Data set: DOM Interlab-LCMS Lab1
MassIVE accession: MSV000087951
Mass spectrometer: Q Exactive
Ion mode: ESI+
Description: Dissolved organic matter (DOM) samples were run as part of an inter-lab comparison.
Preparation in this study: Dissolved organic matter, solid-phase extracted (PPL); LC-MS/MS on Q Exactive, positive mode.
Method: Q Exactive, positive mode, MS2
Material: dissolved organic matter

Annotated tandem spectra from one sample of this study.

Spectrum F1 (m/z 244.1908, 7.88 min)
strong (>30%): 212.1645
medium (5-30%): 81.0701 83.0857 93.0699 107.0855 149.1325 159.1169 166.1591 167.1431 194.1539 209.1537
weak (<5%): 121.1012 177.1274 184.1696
Fragments: 212.1645 C12H22NO2+, 194.1539 C12H20NO+, 167.1431 C11H19O+, 166.1591 C11H20N+, 149.1325 C11H17+, 83.0857 C6H11+. Likely formula C13H25NO3 ([M+H]+, ion C13H26NO3+). Class: Fatty Acyls.

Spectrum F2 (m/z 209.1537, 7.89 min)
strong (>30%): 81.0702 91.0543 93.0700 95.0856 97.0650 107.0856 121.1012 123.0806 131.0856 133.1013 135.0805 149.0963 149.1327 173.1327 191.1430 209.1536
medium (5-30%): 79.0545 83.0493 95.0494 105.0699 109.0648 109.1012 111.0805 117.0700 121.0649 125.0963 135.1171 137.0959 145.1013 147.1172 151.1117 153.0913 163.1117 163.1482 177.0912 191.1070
Main product ions: 173.1327 C13H17+, 149.0963 C10H13O+, 133.1013 C10H13+, 107.0856 C8H11+. Composition C13H21O2+; not identified further.

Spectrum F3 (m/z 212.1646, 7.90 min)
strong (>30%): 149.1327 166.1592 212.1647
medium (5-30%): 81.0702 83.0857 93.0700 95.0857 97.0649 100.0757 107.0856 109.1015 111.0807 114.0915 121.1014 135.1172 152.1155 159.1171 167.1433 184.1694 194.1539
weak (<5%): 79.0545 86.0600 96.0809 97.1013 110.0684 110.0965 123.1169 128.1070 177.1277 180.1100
Fragment formulas: 166.1592 C11H20N+, 149.1327 C11H17+, 83.0857 C6H11+. Composition C12H22NO2+; not identified further.

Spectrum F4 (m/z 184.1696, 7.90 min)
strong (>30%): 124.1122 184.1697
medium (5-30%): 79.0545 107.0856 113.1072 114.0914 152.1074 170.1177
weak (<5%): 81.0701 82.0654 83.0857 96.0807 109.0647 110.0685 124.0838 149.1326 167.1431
Assigned ions: 124.1122 C8H14N+, 107.0856 C8H11+, 79.0545 C6H7+. Composition C11H22NO+; not identified further.

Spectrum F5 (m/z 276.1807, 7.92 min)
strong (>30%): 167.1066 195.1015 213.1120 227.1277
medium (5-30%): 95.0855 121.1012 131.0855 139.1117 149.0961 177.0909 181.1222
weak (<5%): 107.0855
Fragment formulas: 227.1277 C12H19O4+, 213.1120 C11H17O4+, 195.1015 C11H15O3+, 167.1066 C10H15O2+, 149.0961 C10H13O+, 121.1012 C9H13+. Composition C13H26NO5+; not identified further.

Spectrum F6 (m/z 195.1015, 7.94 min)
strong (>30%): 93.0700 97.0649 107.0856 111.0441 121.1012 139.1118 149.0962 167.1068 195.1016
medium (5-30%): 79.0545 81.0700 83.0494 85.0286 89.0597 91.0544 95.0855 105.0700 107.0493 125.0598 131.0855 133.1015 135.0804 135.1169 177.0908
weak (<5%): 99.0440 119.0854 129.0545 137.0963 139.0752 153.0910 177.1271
Composition C11H15O3+; not identified further. Possibly an in-source product of F5.

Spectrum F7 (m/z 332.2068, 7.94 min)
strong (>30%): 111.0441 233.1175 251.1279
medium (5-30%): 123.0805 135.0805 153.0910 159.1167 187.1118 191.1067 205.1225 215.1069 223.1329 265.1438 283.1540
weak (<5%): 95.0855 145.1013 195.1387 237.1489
Likely formula C16H26O6 ([M+NH4]+, ion C16H30NO6+).

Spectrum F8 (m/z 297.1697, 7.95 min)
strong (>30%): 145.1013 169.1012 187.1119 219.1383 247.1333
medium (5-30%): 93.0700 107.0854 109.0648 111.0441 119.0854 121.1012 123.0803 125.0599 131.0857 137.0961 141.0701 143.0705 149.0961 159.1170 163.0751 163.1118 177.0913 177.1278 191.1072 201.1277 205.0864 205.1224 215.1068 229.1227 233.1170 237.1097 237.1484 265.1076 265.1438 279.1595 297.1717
Fragments: 187.1119 C13H15O+, 169.1012 C13H13+. Composition C16H25O5+; not identified further.

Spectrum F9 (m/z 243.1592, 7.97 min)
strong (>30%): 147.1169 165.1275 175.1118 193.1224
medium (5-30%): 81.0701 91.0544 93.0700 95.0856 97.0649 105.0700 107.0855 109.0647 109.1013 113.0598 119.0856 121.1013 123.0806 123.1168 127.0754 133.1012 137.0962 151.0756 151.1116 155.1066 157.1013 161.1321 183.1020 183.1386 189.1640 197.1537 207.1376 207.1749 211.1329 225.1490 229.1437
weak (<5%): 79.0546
Composition C13H23O4+; not identified further.

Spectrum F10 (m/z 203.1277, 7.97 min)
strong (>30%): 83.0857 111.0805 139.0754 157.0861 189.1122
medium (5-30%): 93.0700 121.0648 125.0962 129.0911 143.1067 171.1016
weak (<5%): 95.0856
Peaks explained: 189.1122 C9H17O4+, 139.0754 C8H11O2+, 111.0805 C7H11O+, 83.0857 C6H11+. Likely formula C10H18O4 ([M+H]+, ion C10H19O4+). Class: Fatty Acyls.
Ranked candidates for C10H18O4 [M+H]+: 8-ethoxy-8-oxooctanoic acid, CCOC(=O)CCCCCCC(=O)O (0.18); Dimethyl suberate, COC(=O)CCCCCCC(=O)OC (0.13); Sebacic acid, O=C(O)CCCCCCCCC(=O)O (0.09); COC(=O)CCCCCCCC(=O)O (0.08); not listed (0.52)

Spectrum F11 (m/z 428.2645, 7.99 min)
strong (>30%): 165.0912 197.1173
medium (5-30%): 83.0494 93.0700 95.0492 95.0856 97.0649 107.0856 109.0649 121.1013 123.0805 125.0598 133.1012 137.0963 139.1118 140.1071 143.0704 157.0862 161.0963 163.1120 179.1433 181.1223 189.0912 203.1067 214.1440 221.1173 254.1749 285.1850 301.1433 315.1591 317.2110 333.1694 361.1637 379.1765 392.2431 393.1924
Fragment formulas: 197.1173 C11H17O3+, 165.0912 C10H13O2+, 157.0862 C8H13O3+, 109.0649 C7H9O+, 95.0492 C6H7O+, 83.0494 C5H7O+. Composition C22H38NO7+; not identified further.

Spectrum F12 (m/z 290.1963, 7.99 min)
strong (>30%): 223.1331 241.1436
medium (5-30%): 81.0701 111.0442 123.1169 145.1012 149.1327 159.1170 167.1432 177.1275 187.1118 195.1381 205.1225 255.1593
Fragments: 255.1593 C14H23O4+, 241.1436 C13H21O4+, 223.1331 C13H19O3+, 205.1225 C13H17O2+, 195.1381 C12H19O2+, 167.1432 C11H19O+. Likely formula C14H24O5 ([M+NH4]+, ion C14H28NO5+).

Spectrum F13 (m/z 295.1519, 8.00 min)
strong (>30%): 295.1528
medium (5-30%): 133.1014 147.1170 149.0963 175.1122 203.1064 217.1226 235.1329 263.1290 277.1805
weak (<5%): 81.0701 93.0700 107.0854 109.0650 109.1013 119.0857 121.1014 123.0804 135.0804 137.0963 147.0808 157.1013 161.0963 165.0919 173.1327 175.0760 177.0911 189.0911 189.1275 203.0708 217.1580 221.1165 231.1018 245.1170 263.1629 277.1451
Composition C14H24NaO5+; not identified further. Another ion of the same compound would help confirm this.

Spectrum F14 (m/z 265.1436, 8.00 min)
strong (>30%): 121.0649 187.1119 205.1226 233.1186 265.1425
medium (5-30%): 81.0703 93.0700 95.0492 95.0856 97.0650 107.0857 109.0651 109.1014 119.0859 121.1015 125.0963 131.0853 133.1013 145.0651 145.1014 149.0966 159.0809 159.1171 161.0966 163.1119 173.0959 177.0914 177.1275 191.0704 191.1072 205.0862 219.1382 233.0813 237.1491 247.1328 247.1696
Assigned ions: 205.1226 C13H17O2+, 187.1119 C13H15O+, 121.0649 C8H9O+. Composition C15H21O4+; not identified further.

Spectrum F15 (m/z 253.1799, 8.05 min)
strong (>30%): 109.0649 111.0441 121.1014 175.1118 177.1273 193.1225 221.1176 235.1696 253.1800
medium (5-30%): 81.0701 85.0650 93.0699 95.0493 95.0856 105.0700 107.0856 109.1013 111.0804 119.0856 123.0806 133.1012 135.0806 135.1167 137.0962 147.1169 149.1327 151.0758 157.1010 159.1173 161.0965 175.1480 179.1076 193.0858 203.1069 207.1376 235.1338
Fragments: 235.1696 C15H23O2+, 193.1225 C12H17O2+. Composition C15H25O3+; not identified further.

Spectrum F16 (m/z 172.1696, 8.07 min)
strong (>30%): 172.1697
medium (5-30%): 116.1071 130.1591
Main product ions: 130.1591 C8H20N+, 116.1071 C6H14NO+. Likely formula C10H21NO ([M+H]+, ion C10H22NO+).
Ranked candidates for C10H21NO [M+H]+: N,N-Dibutylacetamide, CCCCN(CCCC)C(C)=O (0.17); not listed (0.83)

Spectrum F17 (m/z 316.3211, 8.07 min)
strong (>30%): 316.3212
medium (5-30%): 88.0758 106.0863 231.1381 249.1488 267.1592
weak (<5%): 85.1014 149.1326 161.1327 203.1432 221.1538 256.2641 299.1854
Fragment formulas: 149.1326 C11H17+, 85.1014 C6H13+. Composition C19H42NO2+; not identified further.

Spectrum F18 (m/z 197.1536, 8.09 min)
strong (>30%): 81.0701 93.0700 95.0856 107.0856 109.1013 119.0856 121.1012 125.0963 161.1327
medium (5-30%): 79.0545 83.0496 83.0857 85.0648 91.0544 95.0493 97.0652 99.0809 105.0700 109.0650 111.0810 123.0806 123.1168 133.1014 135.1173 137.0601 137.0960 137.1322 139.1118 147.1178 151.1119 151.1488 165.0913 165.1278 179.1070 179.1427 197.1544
Main product ions: 121.1012 C9H13+, 109.1013 C8H13+, 95.0856 C7H11+, 81.0701 C6H9+. Composition C12H21O2+; not identified further.
